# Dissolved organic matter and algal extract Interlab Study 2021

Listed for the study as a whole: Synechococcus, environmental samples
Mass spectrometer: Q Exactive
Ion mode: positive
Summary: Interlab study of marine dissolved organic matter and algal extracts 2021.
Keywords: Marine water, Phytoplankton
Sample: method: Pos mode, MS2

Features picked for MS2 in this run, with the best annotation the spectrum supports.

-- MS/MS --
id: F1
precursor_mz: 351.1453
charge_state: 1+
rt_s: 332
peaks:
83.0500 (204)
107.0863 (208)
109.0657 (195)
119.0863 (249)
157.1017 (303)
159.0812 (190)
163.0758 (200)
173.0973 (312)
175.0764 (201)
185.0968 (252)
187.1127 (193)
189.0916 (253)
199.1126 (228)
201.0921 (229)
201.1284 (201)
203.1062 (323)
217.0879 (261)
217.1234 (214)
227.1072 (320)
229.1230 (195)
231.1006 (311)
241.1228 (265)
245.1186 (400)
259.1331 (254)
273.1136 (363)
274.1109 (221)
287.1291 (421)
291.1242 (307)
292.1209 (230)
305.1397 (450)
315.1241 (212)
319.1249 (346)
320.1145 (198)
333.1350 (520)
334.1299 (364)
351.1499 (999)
Likely formula C18H22O7 ([M+H]+, ion C18H23O7+). Estimated probability 0.91.
Peak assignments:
- 83.0500 C5H7O+
- 107.0863 C8H11+
- 109.0657 C7H9O+
- 119.0863 C9H11+
- 157.1017 C12H13+
- 159.0812 C11H11O+
- 163.0758 C10H11O2+
- 173.0973 C12H13O+
- 175.0764 C11H11O2+
- 185.0968 C13H13O+
- 187.1127 C13H15O+
- 189.0916 C12H13O2+
- 199.1126 C14H15O+
- 201.0921 C13H13O2+
- 201.1284 C14H17O+
- 203.1062 C13H15O2+
- 217.0879 C13H13O3+
- 217.1234 C14H17O2+
- 227.1072 C15H15O2+
- 229.1230 C15H17O2+
- 231.1006 C14H15O3+
- 241.1228 C16H17O2+
- 245.1186 C15H17O3+
- 259.1331 C16H19O3+
- 273.1136 C16H17O4+
- 287.1291 C17H19O4+
- 291.1242 C16H19O5+
- 305.1397 C17H21O5+
- 315.1241 C18H19O5+
- 333.1350 C18H21O6+
Possible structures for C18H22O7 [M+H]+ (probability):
- CCc1oc(=O)cc2c1CC1OC(=O)C3(C)C(O)C(O)C(O)C2(C)C13 0.06
- CC1C(=O)OC2CC34C5CC(C(C)(C)C)C3C(=O)OC4(C(=O)O5)C21O 0.06
- other 0.88

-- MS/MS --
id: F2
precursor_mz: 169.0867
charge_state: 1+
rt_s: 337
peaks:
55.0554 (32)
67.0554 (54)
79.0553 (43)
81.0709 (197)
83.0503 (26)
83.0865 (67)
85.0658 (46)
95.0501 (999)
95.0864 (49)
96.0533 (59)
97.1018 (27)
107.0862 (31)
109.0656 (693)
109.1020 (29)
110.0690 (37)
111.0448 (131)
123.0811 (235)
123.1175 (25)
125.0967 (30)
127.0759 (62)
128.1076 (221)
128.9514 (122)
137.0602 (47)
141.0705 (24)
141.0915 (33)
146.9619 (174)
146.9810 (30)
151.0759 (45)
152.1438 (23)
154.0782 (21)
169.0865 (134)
Composition C9H13O3+; not identified further. Estimated probability 0.99.
Peak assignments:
- 67.0554 C5H7+
- 79.0553 C6H7+
- 81.0709 C6H9+
- 83.0865 C6H11+
- 85.0658 C5H9O+
- 95.0501 C6H7O+
- 95.0864 C7H11+
- 109.0656 C7H9O+
- 111.0448 C6H7O2+
- 127.0759 C7H11O2+
- 137.0602 C8H9O2+
- 151.0759 C9H11O2+
- 169.0865 C9H13O3+ (precursor)

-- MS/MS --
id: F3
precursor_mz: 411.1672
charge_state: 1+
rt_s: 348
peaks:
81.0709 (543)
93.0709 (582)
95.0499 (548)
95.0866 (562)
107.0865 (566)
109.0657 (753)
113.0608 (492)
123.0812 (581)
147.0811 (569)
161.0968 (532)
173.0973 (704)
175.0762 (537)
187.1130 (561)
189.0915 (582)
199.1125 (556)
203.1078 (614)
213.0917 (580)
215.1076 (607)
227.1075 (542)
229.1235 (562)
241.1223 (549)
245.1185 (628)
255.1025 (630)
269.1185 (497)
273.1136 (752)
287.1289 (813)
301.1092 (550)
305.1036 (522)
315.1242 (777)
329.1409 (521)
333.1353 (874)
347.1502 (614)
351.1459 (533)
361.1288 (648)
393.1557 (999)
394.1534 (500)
Likely formula C20H26O9 ([M+H]+, ion C20H27O9+). Estimated probability 0.94.
Peak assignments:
- 81.0709 C6H9+
- 93.0709 C7H9+
- 95.0499 C6H7O+
- 95.0866 C7H11+
- 107.0865 C8H11+
- 109.0657 C7H9O+
- 113.0608 C6H9O2+
- 147.0811 C10H11O+
- 161.0968 C11H13O+
- 173.0973 C12H13O+
- 175.0762 C11H11O2+
- 187.1130 C13H15O+
- 189.0915 C12H13O2+
- 199.1125 C14H15O+
- 203.1078 C13H15O2+
- 213.0917 C14H13O2+
- 215.1076 C14H15O2+
- 227.1075 C15H15O2+
- 229.1235 C15H17O2+
- 241.1223 C16H17O2+
- 245.1185 C15H17O3+
- 269.1185 C17H17O3+
- 273.1136 C16H17O4+
- 287.1289 C17H19O4+
- 301.1092 C17H17O5+
- 305.1036 C16H17O6+
- 315.1242 C18H19O5+
- 329.1409 C19H21O5+
- 333.1353 C18H21O6+
- 347.1502 C19H23O6+
- 351.1459 C18H23O7+
- 361.1288 C19H21O7+
- 393.1557 C20H25O8+

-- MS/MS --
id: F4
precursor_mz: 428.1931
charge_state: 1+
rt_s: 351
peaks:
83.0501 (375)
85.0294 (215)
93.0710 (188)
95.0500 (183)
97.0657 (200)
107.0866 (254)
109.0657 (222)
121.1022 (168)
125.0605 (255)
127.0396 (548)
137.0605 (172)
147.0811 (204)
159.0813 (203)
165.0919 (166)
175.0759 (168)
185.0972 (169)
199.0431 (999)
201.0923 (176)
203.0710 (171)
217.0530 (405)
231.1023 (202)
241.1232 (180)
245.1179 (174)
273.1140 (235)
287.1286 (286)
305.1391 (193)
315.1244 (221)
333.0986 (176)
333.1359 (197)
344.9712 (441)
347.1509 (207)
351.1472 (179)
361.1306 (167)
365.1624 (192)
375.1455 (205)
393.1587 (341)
Composition C20H30NO9+; not identified further. Estimated probability 1.00.
Peak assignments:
- 83.0501 C5H7O+
- 85.0294 C4H5O2+
- 93.0710 C7H9+
- 95.0500 C6H7O+
- 97.0657 C6H9O+
- 107.0866 C8H11+
- 109.0657 C7H9O+
- 125.0605 C7H9O2+
- 127.0396 C6H7O3+
- 137.0605 C8H9O2+
- 147.0811 C10H11O+
- 159.0813 C11H11O+
- 165.0919 C10H13O2+
- 175.0759 C11H11O2+
- 185.0972 C13H13O+
- 201.0923 C13H13O2+
- 203.0710 C12H11O3+
- 231.1023 C14H15O3+
- 245.1179 C15H17O3+
- 287.1286 C17H19O4+
- 305.1391 C17H21O5+
- 315.1244 C18H19O5+
- 333.0986 C17H17O7+
- 333.1359 C18H21O6+
- 347.1509 C19H23O6+
- 351.1472 C18H23O7+
- 361.1306 C19H21O7+
- 365.1624 C19H25O7+
- 375.1455 C20H23O7+
- 393.1587 C20H25O8+

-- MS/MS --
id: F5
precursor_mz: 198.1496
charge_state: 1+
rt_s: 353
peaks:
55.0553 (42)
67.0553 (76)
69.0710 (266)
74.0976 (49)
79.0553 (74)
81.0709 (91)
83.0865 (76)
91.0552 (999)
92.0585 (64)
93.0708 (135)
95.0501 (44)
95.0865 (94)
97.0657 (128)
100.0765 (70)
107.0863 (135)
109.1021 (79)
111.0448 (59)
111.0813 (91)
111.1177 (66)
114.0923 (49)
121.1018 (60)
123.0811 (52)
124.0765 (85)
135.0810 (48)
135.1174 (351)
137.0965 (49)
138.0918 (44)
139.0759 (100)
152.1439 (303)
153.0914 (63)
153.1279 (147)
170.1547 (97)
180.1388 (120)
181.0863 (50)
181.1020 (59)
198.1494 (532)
Composition C11H20NO2+; not identified further. Estimated probability 1.00.
Peak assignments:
- 55.0553 C4H7+
- 67.0553 C5H7+
- 69.0710 C5H9+
- 74.0976 C4H12N+
- 79.0553 C6H7+
- 81.0709 C6H9+
- 83.0865 C6H11+
- 91.0552 C7H7+
- 93.0708 C7H9+
- 95.0501 C6H7O+
- 95.0865 C7H11+
- 97.0657 C6H9O+
- 100.0765 C5H10NO+
- 107.0863 C8H11+
- 109.1021 C8H13+
- 111.0448 C6H7O2+
- 111.0813 C7H11O+
- 111.1177 C8H15+
- 114.0923 C6H12NO+
- 124.0765 C7H10NO+
- 135.0810 C9H11O+
- 135.1174 C10H15+
- 138.0918 C8H12NO+
- 139.0759 C8H11O2+
- 152.1439 C10H18N+
- 153.0914 C9H13O2+
- 153.1279 C10H17O+
- 170.1547 C10H20NO+
- 180.1388 C11H18NO+
- 198.1494 C11H20NO2+ (precursor)

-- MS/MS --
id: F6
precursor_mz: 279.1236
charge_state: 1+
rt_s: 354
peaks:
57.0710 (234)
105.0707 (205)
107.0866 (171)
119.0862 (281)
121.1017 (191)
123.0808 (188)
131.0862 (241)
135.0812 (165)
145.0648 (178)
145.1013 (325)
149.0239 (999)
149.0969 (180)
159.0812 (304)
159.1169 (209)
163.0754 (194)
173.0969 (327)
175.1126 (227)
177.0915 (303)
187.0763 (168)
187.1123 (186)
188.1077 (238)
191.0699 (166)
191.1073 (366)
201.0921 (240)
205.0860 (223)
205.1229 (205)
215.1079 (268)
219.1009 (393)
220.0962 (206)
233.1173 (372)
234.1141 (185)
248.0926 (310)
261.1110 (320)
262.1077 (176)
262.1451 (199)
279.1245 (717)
Likely formula C15H18O5 ([M+H]+, ion C15H19O5+). Estimated probability 0.83.
Peak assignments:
- 57.0710 C4H9+
- 105.0707 C8H9+
- 107.0866 C8H11+
- 119.0862 C9H11+
- 131.0862 C10H11+
- 135.0812 C9H11O+
- 145.0648 C10H9O+
- 145.1013 C11H13+
- 149.0239 C8H5O3+
- 149.0969 C10H13O+
- 159.0812 C11H11O+
- 159.1169 C12H15+
- 163.0754 C10H11O2+
- 173.0969 C12H13O+
- 175.1126 C12H15O+
- 177.0915 C11H13O2+
- 187.0763 C12H11O2+
- 187.1123 C13H15O+
- 191.0699 C11H11O3+
- 191.1073 C12H15O2+
- 201.0921 C13H13O2+
- 205.0860 C12H13O3+
- 205.1229 C13H17O2+
- 215.1079 C14H15O2+
- 219.1009 C13H15O3+
- 233.1173 C14H17O3+
- 261.1110 C15H17O4+
- 279.1245 C15H19O5+ (precursor)

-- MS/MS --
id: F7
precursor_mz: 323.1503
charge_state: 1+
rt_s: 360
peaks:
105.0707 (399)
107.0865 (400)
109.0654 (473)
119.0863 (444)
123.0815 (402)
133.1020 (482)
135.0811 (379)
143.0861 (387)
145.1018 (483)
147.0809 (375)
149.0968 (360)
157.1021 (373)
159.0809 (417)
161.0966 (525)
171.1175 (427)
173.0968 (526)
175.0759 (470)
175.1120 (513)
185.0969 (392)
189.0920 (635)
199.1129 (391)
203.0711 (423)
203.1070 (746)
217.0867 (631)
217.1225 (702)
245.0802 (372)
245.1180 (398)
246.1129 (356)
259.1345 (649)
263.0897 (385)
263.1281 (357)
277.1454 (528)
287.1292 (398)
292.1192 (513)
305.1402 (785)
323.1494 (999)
Likely formula C17H22O6 ([M+H]+, ion C17H23O6+). Estimated probability 0.93.
Peak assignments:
- 105.0707 C8H9+
- 107.0865 C8H11+
- 109.0654 C7H9O+
- 119.0863 C9H11+
- 135.0811 C9H11O+
- 143.0861 C11H11+
- 145.1018 C11H13+
- 147.0809 C10H11O+
- 149.0968 C10H13O+
- 157.1021 C12H13+
- 159.0809 C11H11O+
- 161.0966 C11H13O+
- 171.1175 C13H15+
- 173.0968 C12H13O+
- 175.0759 C11H11O2+
- 175.1120 C12H15O+
- 185.0969 C13H13O+
- 189.0920 C12H13O2+
- 199.1129 C14H15O+
- 203.0711 C12H11O3+
- 203.1070 C13H15O2+
- 217.0867 C13H13O3+
- 217.1225 C14H17O2+
- 245.0802 C14H13O4+
- 245.1180 C15H17O3+
- 259.1345 C16H19O3+
- 263.0897 C14H15O5+
- 263.1281 C15H19O4+
- 277.1454 C16H21O4+
- 287.1292 C17H19O4+
- 305.1402 C17H21O5+
- 323.1494 C17H23O6+ (precursor)

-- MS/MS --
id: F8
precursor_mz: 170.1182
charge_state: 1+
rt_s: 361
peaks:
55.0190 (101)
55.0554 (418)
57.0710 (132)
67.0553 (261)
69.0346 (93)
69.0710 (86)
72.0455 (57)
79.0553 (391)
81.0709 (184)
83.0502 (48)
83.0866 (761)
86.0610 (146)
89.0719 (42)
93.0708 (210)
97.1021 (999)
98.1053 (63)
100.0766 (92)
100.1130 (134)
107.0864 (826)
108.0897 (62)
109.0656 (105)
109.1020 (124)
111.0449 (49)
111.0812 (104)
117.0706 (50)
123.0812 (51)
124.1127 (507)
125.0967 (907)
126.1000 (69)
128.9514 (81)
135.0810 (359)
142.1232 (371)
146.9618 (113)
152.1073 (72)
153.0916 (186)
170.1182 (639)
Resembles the [M+H-H2O]+ spectrum of Azelaic acid (O=C(O)CCCCCCCC(=O)O, m/z 171.1016); the precursor differs by +HN -O. That gives C9H16NO2+. The scaffold is a hypothesis.
Peak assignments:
- 55.0190 C3H3O+
- 55.0554 C4H7+
- 67.0553 C5H7+
- 69.0346 C4H5O+
- 69.0710 C5H9+
- 72.0455 C3H6NO+
- 79.0553 C6H7+
- 81.0709 C6H9+
- 83.0502 C5H7O+
- 83.0866 C6H11+
- 93.0708 C7H9+
- 97.1021 C7H13+
- 100.1130 C6H14N+
- 107.0864 C8H11+
- 109.0656 C7H9O+
- 111.0812 C7H11O+
- 124.1127 C8H14N+
- 125.0967 C8H13O+
- 135.0810 C9H11O+
- 152.1073 C9H14NO+
- 153.0916 C9H13O2+
- 170.1182 C9H16NO2+ (precursor)

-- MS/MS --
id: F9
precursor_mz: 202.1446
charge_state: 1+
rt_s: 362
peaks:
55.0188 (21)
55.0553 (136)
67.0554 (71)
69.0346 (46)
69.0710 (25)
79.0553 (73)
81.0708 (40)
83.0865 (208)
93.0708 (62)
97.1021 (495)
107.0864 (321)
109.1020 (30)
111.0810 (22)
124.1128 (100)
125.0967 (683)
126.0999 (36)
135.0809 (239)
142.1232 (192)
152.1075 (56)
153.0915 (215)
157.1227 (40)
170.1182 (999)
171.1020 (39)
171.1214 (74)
Likely formula C10H19NO3 ([M+H]+, ion C10H20NO3+). Class: Fatty Acyls. Estimated probability 0.98.
Peak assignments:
- 55.0553 C4H7+
- 67.0554 C5H7+
- 69.0346 C4H5O+
- 79.0553 C6H7+
- 81.0708 C6H9+
- 83.0865 C6H11+
- 93.0708 C7H9+
- 97.1021 C7H13+
- 107.0864 C8H11+
- 124.1128 C8H14N+
- 125.0967 C8H13O+
- 135.0809 C9H11O+
- 142.1232 C8H16NO+
- 152.1075 C9H14NO+
- 153.0915 C9H13O2+
- 157.1227 C9H17O2+
- 170.1182 C9H16NO2+
Possible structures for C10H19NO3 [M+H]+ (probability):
- methyl 9-amino-9-oxononanoate, COC(=O)CCCCCCCC(N)=O 0.42
- 10-amino-10-oxodecanoic acid, NC(=O)CCCCCCCCC(=O)O 0.03
- 8-amino-3,6-dimethyl-8-oxooctanoic acid, CC(CCC(C)CC(=O)O)CC(N)=O 0.03
- other 0.52

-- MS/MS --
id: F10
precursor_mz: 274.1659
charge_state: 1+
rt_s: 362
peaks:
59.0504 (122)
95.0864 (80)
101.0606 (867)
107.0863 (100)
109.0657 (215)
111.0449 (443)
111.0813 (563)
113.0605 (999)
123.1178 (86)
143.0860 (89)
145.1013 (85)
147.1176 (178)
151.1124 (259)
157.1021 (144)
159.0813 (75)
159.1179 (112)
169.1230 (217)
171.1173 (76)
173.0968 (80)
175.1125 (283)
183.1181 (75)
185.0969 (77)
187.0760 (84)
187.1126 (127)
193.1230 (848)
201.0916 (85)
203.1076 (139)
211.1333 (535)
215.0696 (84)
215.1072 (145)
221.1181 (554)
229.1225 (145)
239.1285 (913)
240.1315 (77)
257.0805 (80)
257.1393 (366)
Likely formula C13H20O5 ([M+NH4]+, ion C13H24NO5+). Estimated probability 0.97.
Peak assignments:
- 59.0504 C3H7O+
- 95.0864 C7H11+
- 101.0606 C5H9O2+
- 107.0863 C8H11+
- 109.0657 C7H9O+
- 111.0449 C6H7O2+
- 111.0813 C7H11O+
- 113.0605 C6H9O2+
- 123.1178 C9H15+
- 143.0860 C11H11+
- 145.1013 C11H13+
- 147.1176 C11H15+
- 151.1124 C10H15O+
- 157.1021 C12H13+
- 159.0813 C11H11O+
- 159.1179 C12H15+
- 169.1230 C10H17O2+
- 173.0968 C12H13O+
- 175.1125 C12H15O+
- 185.0969 C13H13O+
- 193.1230 C12H17O2+
- 203.1076 C13H15O2+
- 211.1333 C12H19O3+
- 221.1181 C13H17O3+
- 239.1285 C13H19O4+
- 257.1393 C13H21O5+
Possible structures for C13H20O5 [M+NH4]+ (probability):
- CC1CC(C)(C2OC(=O)C(C)C(O)C2C)OC1=O 0.37
- CC(=O)C1(C)CC2(O)CC(C)(C(C)=O)OC2(C)O1 0.08
- other 0.55

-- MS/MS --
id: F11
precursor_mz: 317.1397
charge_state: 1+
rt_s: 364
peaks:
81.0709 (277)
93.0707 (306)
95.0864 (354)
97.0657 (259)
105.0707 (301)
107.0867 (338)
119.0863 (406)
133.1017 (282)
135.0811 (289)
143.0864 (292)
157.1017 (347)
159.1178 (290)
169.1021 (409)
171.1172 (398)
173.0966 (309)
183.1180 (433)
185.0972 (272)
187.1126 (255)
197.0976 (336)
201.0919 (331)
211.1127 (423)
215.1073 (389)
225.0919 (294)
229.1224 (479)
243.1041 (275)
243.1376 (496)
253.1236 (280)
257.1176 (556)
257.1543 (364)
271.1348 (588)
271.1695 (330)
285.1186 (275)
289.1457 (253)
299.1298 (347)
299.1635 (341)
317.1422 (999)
Composition C18H21O5+; not identified further. Estimated probability 0.97.
Peak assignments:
- 81.0709 C6H9+
- 93.0707 C7H9+
- 95.0864 C7H11+
- 97.0657 C6H9O+
- 105.0707 C8H9+
- 107.0867 C8H11+
- 119.0863 C9H11+
- 135.0811 C9H11O+
- 143.0864 C11H11+
- 157.1017 C12H13+
- 159.1178 C12H15+
- 169.1021 C13H13+
- 171.1172 C13H15+
- 173.0966 C12H13O+
- 183.1180 C14H15+
- 185.0972 C13H13O+
- 187.1126 C13H15O+
- 197.0976 C14H13O+
- 201.0919 C13H13O2+
- 211.1127 C15H15O+
- 215.1073 C14H15O2+
- 225.0919 C15H13O2+
- 229.1224 C15H17O2+
- 243.1041 C15H15O3+
- 243.1376 C16H19O2+
- 253.1236 C17H17O2+
- 257.1176 C16H17O3+
- 271.1348 C17H19O3+
- 289.1457 C17H21O4+
- 299.1298 C18H19O4+
- 317.1422 C18H21O5+ (precursor)

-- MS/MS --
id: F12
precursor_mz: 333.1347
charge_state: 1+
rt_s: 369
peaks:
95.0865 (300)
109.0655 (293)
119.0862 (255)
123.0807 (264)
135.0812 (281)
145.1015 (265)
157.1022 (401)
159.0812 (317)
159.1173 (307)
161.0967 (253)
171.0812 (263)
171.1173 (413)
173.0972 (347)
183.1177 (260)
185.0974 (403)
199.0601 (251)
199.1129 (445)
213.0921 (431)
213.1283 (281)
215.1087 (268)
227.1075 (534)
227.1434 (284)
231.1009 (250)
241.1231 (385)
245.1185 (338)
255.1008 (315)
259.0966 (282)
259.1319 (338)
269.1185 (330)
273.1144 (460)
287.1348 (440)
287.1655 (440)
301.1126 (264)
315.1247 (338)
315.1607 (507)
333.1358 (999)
Composition C18H21O6+; not identified further. Estimated probability 0.99.
Peak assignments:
- 95.0865 C7H11+
- 109.0655 C7H9O+
- 119.0862 C9H11+
- 135.0812 C9H11O+
- 145.1015 C11H13+
- 157.1022 C12H13+
- 159.0812 C11H11O+
- 159.1173 C12H15+
- 161.0967 C11H13O+
- 171.0812 C12H11O+
- 171.1173 C13H15+
- 173.0972 C12H13O+
- 183.1177 C14H15+
- 185.0974 C13H13O+
- 199.0601 C9H11O5+
- 199.1129 C14H15O+
- 213.0921 C14H13O2+
- 213.1283 C15H17O+
- 215.1087 C14H15O2+
- 227.1075 C15H15O2+
- 227.1434 C16H19O+
- 231.1009 C14H15O3+
- 241.1231 C16H17O2+
- 245.1185 C15H17O3+
- 255.1008 C16H15O3+
- 259.0966 C15H15O4+
- 259.1319 C16H19O3+
- 269.1185 C17H17O3+
- 273.1144 C16H17O4+
- 315.1247 C18H19O5+
- 333.1358 C18H21O6+ (precursor)

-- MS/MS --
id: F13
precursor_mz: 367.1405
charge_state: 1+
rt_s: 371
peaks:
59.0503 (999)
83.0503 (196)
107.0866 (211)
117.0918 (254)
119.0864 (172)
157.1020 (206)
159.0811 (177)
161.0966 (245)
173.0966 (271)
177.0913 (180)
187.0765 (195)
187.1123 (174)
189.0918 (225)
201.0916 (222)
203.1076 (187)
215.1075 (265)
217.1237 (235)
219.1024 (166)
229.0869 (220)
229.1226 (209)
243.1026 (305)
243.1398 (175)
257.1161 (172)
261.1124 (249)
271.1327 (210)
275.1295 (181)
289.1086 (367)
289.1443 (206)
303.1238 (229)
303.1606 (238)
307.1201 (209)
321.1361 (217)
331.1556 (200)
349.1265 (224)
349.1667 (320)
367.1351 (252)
Composition C18H23O8+; not identified further. Estimated probability 0.99.
Peak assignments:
- 59.0503 C3H7O+
- 83.0503 C5H7O+
- 107.0866 C8H11+
- 117.0918 C6H13O2+
- 119.0864 C9H11+
- 157.1020 C12H13+
- 159.0811 C11H11O+
- 161.0966 C11H13O+
- 173.0966 C12H13O+
- 177.0913 C11H13O2+
- 187.0765 C12H11O2+
- 187.1123 C13H15O+
- 189.0918 C12H13O2+
- 201.0916 C13H13O2+
- 203.1076 C13H15O2+
- 215.1075 C14H15O2+
- 217.1237 C14H17O2+
- 219.1024 C13H15O3+
- 229.0869 C14H13O3+
- 229.1226 C15H17O2+
- 243.1026 C15H15O3+
- 243.1398 C16H19O2+
- 257.1161 C16H17O3+
- 261.1124 C15H17O4+
- 271.1327 C17H19O3+
- 275.1295 C16H19O4+
- 289.1086 C16H17O5+
- 289.1443 C17H21O4+
- 303.1238 C17H19O5+
- 307.1201 C16H19O6+
- 321.1361 C17H21O6+
- 349.1265 C18H21O7+

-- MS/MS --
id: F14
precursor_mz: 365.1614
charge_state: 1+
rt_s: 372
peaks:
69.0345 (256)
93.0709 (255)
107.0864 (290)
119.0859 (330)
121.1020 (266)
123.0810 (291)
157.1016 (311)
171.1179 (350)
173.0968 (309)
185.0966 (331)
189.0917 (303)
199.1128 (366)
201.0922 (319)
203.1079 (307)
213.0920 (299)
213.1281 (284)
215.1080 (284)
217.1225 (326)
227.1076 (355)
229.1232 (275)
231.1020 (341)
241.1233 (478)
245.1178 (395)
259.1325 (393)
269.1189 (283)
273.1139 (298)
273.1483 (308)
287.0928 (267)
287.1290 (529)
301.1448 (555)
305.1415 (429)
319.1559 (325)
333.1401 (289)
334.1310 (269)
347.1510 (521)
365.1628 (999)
Likely formula C19H24O7 ([M+H]+, ion C19H25O7+). Estimated probability 0.93.
Peak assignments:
- 69.0345 C4H5O+
- 93.0709 C7H9+
- 107.0864 C8H11+
- 119.0859 C9H11+
- 157.1016 C12H13+
- 171.1179 C13H15+
- 173.0968 C12H13O+
- 185.0966 C13H13O+
- 189.0917 C12H13O2+
- 199.1128 C14H15O+
- 201.0922 C13H13O2+
- 203.1079 C13H15O2+
- 213.0920 C14H13O2+
- 213.1281 C15H17O+
- 215.1080 C14H15O2+
- 217.1225 C14H17O2+
- 227.1076 C15H15O2+
- 229.1232 C15H17O2+
- 231.1020 C14H15O3+
- 241.1233 C16H17O2+
- 245.1178 C15H17O3+
- 259.1325 C16H19O3+
- 269.1189 C17H17O3+
- 273.1139 C16H17O4+
- 273.1483 C17H21O3+
- 287.0928 C16H15O5+
- 287.1290 C17H19O4+
- 301.1448 C18H21O4+
- 305.1415 C17H21O5+
- 319.1559 C18H23O5+
- 347.1510 C19H23O6+
- 365.1628 C19H25O7+ (precursor)

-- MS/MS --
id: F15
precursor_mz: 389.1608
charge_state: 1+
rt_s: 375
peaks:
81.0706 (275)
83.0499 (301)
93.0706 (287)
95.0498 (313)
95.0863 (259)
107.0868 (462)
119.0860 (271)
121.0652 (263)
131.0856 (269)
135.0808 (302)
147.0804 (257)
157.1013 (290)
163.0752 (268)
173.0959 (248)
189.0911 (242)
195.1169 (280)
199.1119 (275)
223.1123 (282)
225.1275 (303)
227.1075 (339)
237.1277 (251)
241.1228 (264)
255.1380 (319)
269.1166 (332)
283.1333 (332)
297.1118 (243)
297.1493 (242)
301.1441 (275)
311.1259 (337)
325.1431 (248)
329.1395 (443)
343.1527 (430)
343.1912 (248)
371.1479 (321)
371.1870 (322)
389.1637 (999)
Composition C21H25O7+; not identified further. Estimated probability 1.00.
Peak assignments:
- 81.0706 C6H9+
- 83.0499 C5H7O+
- 93.0706 C7H9+
- 95.0498 C6H7O+
- 95.0863 C7H11+
- 107.0868 C8H11+
- 119.0860 C9H11+
- 121.0652 C8H9O+
- 131.0856 C10H11+
- 135.0808 C9H11O+
- 147.0804 C10H11O+
- 157.1013 C12H13+
- 163.0752 C10H11O2+
- 173.0959 C12H13O+
- 189.0911 C12H13O2+
- 195.1169 C15H15+
- 199.1119 C14H15O+
- 223.1123 C16H15O+
- 225.1275 C16H17O+
- 227.1075 C15H15O2+
- 237.1277 C17H17O+
- 241.1228 C16H17O2+
- 255.1380 C17H19O2+
- 269.1166 C17H17O3+
- 283.1333 C18H19O3+
- 297.1118 C18H17O4+
- 297.1493 C19H21O3+
- 301.1441 C18H21O4+
- 311.1259 C19H19O4+
- 325.1431 C20H21O4+
- 329.1395 C19H21O5+
- 343.1527 C20H23O5+
- 371.1479 C21H23O6+
- 389.1637 C21H25O7+ (precursor)

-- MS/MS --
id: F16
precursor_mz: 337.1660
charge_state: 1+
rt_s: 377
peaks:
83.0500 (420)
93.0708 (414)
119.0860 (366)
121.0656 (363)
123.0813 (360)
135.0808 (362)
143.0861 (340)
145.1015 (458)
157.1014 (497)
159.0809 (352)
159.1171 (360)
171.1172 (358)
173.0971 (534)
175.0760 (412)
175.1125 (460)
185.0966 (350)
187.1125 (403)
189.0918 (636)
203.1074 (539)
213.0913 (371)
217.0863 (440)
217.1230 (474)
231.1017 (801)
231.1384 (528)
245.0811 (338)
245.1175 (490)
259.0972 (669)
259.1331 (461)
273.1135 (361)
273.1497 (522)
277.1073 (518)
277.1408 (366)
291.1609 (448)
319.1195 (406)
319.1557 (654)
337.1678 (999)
Likely formula C18H24O6 ([M+H]+, ion C18H25O6+). Estimated probability 0.95.
Peak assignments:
- 83.0500 C5H7O+
- 93.0708 C7H9+
- 119.0860 C9H11+
- 121.0656 C8H9O+
- 135.0808 C9H11O+
- 143.0861 C11H11+
- 145.1015 C11H13+
- 157.1014 C12H13+
- 159.0809 C11H11O+
- 159.1171 C12H15+
- 171.1172 C13H15+
- 173.0971 C12H13O+
- 175.0760 C11H11O2+
- 175.1125 C12H15O+
- 185.0966 C13H13O+
- 187.1125 C13H15O+
- 189.0918 C12H13O2+
- 203.1074 C13H15O2+
- 217.0863 C13H13O3+
- 217.1230 C14H17O2+
- 231.1017 C14H15O3+
- 231.1384 C15H19O2+
- 245.1175 C15H17O3+
- 259.0972 C15H15O4+
- 259.1331 C16H19O3+
- 273.1135 C16H17O4+
- 273.1497 C17H21O3+
- 277.1073 C15H17O5+
- 291.1609 C17H23O4+
- 319.1557 C18H23O5+
- 337.1678 C18H25O6+ (precursor)

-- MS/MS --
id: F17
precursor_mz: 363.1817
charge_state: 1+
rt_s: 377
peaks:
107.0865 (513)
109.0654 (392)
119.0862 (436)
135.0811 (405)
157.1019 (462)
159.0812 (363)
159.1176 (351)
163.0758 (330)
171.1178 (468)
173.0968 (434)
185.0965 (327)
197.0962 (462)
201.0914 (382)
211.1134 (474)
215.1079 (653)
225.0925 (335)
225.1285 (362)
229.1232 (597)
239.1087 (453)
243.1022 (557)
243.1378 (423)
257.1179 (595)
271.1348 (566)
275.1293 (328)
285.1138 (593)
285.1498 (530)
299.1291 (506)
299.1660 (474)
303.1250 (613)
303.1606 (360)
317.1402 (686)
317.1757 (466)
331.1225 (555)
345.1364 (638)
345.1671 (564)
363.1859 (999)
Likely formula C20H26O6 ([M+H]+, ion C20H27O6+). Estimated probability 0.92.
Peak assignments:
- 107.0865 C8H11+
- 109.0654 C7H9O+
- 119.0862 C9H11+
- 135.0811 C9H11O+
- 157.1019 C12H13+
- 159.0812 C11H11O+
- 159.1176 C12H15+
- 163.0758 C10H11O2+
- 171.1178 C13H15+
- 173.0968 C12H13O+
- 185.0965 C13H13O+
- 197.0962 C14H13O+
- 201.0914 C13H13O2+
- 211.1134 C15H15O+
- 215.1079 C14H15O2+
- 225.1285 C16H17O+
- 229.1232 C15H17O2+
- 243.1022 C15H15O3+
- 243.1378 C16H19O2+
- 257.1179 C16H17O3+
- 271.1348 C17H19O3+
- 275.1293 C16H19O4+
- 285.1138 C17H17O4+
- 285.1498 C18H21O3+
- 299.1291 C18H19O4+
- 299.1660 C19H23O3+
- 303.1250 C17H19O5+
- 303.1606 C18H23O4+
- 317.1402 C18H21O5+
- 317.1757 C19H25O4+
- 345.1671 C20H25O5+
- 363.1859 C20H27O6+ (precursor)

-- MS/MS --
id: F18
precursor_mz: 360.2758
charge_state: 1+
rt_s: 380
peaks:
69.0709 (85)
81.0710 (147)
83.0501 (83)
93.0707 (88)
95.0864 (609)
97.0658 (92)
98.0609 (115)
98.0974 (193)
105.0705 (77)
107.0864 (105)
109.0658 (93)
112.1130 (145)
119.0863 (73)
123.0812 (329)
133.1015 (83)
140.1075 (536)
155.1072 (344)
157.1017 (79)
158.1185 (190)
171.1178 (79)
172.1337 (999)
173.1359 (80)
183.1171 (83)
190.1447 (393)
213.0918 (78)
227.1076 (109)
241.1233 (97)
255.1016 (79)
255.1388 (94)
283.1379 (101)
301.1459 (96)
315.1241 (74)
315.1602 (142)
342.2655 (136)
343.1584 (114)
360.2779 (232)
Likely formula C19H37NO5 ([M+H]+, ion C19H38NO5+). Estimated probability 0.97.
Peak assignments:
- 69.0709 C5H9+
- 81.0710 C6H9+
- 83.0501 C5H7O+
- 93.0707 C7H9+
- 95.0864 C7H11+
- 97.0658 C6H9O+
- 98.0609 C5H8NO+
- 98.0974 C6H12N+
- 105.0705 C8H9+
- 107.0864 C8H11+
- 109.0658 C7H9O+
- 112.1130 C7H14N+
- 119.0863 C9H11+
- 140.1075 C8H14NO+
- 155.1072 C9H15O2+
- 157.1017 C12H13+
- 158.1185 C8H16NO2+
- 171.1178 C13H15+
- 172.1337 C9H18NO2+
- 183.1171 C14H15+
- 190.1447 C9H20NO3+
- 342.2655 C19H36NO4+
- 360.2779 C19H38NO5+ (precursor)
